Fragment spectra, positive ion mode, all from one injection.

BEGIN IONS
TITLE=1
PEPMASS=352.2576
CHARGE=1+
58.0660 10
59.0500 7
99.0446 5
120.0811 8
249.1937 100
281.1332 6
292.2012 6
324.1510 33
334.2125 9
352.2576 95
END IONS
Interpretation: Unassigned. Observed at 106 s.

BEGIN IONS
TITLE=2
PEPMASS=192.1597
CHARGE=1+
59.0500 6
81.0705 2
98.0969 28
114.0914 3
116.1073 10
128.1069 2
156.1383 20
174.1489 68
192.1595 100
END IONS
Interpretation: Peaks explained: 174.1489 C9H20NO2+, 156.1383 C9H18NO+, 116.1073 C6H14NO+, 98.0969 C6H12N+. Putatively Triisopropanolamine (C9H21NO3, [M+H]+): CC(O)CN(CC(C)O)CC(C)O. Observed at 107 s.

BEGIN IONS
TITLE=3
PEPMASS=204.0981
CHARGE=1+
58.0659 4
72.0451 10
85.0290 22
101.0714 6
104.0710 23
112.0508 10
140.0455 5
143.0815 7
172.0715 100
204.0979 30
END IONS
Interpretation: Assigned ions: 172.0715 C6H10N3O3+, 104.0710 C4H10NO2+. Composition C7H14N3O4+; not identified further. Likely class: Carboxylic acids and derivatives. Confidence 0.94. Observed at 107 s.

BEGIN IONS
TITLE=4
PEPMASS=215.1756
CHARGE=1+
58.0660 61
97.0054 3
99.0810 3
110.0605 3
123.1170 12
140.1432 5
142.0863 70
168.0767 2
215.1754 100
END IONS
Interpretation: Fragment formulas: 142.0863 C7H12NO2+, 58.0660 C3H8N+. Likely formula C11H22N2O2 ([M+H]+, ion C11H23N2O2+). Confidence 0.96. Observed at 108 s.
Candidates for C11H22N2O2 [M+H]+, with the chance of each: methyl N-(2,2,6,6-tetramethylpiperidin-4-yl)carbamate, COC(=O)NC1CC(C)(C)NC(C)(C)C1: 21% | 2-hydroxy-N-(2,2,6,6-tetramethylpiperidin-4-yl)acetamide, CC1(C)CC(NC(=O)CO)CC(C)(C)N1: 10% | 2-[(2,2,6,6-tetramethylpiperidin-4-yl)amino]acetic acid, CC1(C)CC(NCC(=O)O)CC(C)(C)N1: 4% | something else: 65%

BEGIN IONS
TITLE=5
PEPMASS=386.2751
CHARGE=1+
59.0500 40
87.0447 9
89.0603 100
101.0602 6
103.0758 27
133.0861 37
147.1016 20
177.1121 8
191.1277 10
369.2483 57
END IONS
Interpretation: Likely formula C17H36O8 ([M+NH4]+, ion C17H40NO8+). Likely class: Organooxygen compounds. Confidence 0.93. Observed at 108 s.

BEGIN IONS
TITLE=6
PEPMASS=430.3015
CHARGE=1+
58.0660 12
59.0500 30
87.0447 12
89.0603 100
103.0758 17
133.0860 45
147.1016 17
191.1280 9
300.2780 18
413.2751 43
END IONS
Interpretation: Likely formula C19H40O9 ([M+NH4]+, ion C19H44NO9+). Likely class: Organooxygen compounds. Confidence 0.96. Observed at 108 s.

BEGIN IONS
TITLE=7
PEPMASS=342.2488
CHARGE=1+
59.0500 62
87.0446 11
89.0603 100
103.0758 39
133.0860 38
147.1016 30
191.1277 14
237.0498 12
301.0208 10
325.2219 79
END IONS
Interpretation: Fragments: 147.1016 C7H15O3+, 133.0860 C6H13O3+, 103.0758 C5H11O2+, 89.0603 C4H9O2+, 87.0446 C4H7O2+, 59.0500 C3H7O+. Likely formula C15H32O7 ([M+NH4]+, ion C15H36NO7+). Likely class: Organooxygen compounds. Confidence 0.91. Observed at 108 s.

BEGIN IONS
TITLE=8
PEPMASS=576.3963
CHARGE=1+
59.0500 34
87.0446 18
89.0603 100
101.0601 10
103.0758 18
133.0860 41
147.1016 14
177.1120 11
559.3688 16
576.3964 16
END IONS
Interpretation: Main product ions: 133.0860 C6H13O3+, 89.0603 C4H9O2+. Likely formula C26H54O12 ([M+NH4]+, ion C26H58NO12+). Likely class: Organooxygen compounds. Confidence 0.96. Observed at 109 s.
Candidates for C26H54O12 [M+NH4]+, with the chance of each: COCCOCCOCCOCCOCCOCCOCCOCCOCCOCCOCCOC(C)C: 21% | CCCOCCOCCOCCOCCOCCOCCOCCOCCOCCOCCOCCOC: 9% | CCCOCCOCCOCCOCC(COCCOCCOCCOC)OCCOCCOCCOC: 4% | something else: 66%

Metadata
Source: Homo sapiens
Acquired on: Q-Exactive MS
Study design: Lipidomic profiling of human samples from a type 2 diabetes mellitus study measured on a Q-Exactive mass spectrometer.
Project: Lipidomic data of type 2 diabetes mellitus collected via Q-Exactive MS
Keywords: metabolomics
